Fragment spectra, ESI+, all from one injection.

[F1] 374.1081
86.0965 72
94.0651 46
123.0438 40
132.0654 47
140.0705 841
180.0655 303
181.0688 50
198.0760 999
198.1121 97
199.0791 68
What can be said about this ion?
C15H20NO10+; most likely C15H19NO10 as [M+H]+. No structure assigned. Likely class: Organooxygen compounds. (p = 0.98). Elutes at 1.1 min.

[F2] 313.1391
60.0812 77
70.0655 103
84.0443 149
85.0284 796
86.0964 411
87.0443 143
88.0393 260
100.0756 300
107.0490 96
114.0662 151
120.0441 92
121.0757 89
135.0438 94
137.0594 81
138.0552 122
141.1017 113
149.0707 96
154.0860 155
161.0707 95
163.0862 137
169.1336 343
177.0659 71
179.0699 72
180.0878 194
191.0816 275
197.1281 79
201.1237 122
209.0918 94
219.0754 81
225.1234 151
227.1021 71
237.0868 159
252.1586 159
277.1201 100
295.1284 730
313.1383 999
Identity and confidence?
Ion formula C14H21N2O6+; adduct and structure open. (p = 0.98). Elutes at 1.1 min.

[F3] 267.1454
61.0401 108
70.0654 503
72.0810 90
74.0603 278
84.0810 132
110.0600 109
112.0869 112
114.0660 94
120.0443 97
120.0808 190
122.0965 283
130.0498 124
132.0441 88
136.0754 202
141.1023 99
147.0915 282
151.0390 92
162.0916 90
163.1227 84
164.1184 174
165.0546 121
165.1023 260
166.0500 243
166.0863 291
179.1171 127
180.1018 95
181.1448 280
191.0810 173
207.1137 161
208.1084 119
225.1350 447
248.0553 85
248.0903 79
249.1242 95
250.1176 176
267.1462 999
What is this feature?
Formula only (level 4): C12H18N4O3, [M+H]+. Elutes at 1.1 min.

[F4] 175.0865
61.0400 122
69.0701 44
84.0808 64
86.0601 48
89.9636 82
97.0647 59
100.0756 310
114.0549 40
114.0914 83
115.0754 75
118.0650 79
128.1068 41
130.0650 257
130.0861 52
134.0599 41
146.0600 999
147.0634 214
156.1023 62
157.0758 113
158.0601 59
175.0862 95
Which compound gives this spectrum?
Ion formula C10H11N2O+; adduct and structure open. (p = 0.98). Elutes at 1.1 min.

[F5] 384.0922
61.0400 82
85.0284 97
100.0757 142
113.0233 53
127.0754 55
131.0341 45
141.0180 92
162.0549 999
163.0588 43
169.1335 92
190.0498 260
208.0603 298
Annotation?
C16H18NO10+; most likely C16H17NO10 as [M+H]+. No structure assigned. Likely class: Organooxygen compounds. (p = 0.96). Elutes at 1.1 min.

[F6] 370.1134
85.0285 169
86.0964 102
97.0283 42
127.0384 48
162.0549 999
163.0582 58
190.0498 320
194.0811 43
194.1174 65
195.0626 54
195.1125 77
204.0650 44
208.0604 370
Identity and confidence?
C16H20NO9+; most likely C16H19NO9 as [M+H]+. No structure assigned. (p = 0.96). Elutes at 1.1 min.
Candidates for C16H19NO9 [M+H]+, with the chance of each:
- 14% 7-hydroxy-2-oxindole-3-acetic acid beta-glucoside, O=C(O)CC1C(=O)Nc2c(OC3OC(CO)C(O)C(O)C3O)cccc21
- 86% something else

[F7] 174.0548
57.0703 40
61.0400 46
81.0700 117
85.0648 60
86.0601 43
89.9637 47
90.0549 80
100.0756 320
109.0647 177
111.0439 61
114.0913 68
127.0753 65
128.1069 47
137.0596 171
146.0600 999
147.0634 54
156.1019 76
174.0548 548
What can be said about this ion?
C10H8NO2+; most likely C10H7NO2 as [M+H]+. No structure assigned. (p = 0.96). Elutes at 1.1 min.
Candidates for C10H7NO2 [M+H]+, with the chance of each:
- 7% Quinoline-3-carboxylic acid, O=C(O)c1cnc2ccccc2c1
- 5% 2-quinolinecarboxylic acid, O=C(O)c1ccc2ccccc2n1
- 88% something else

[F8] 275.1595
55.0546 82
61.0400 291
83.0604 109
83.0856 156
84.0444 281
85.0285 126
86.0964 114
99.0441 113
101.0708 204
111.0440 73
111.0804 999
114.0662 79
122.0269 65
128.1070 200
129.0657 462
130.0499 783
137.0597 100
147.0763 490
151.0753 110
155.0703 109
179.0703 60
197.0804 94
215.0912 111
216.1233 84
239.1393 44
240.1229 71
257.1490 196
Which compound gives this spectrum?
C12H23N2O5+; most likely C12H22N2O5 as [M+H]+. No structure assigned. Likely class: Carboxylic acids and derivatives. (p = 0.99). Elutes at 1.2 min.
Candidates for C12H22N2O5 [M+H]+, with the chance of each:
- 6% N(2)-(3-hydroxy-3-methylhexanoyl)-glutamine, CCCC(C)(O)CC(=O)NC(CCC(N)=O)C(=O)O
- 4% 5-amino-2-(3-hydroxyheptanoylamino)-5-oxopentanoic acid, CCCCC(O)CC(=O)NC(CCC(N)=O)C(=O)O (in silico)
- 90% something else

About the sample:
Source: Homo sapiens
MS platform: Q Exactive
Preparation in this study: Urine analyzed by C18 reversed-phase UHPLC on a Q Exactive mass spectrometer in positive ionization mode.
Clinical group: type 1 diabetes
Method: C18 RP-UHPLC positive mode, Q Exactive
Material: urine
Project: SEED Grants - - Urine
Tags: GNPS, Urine, SEED Grants, Metabolomics
Repository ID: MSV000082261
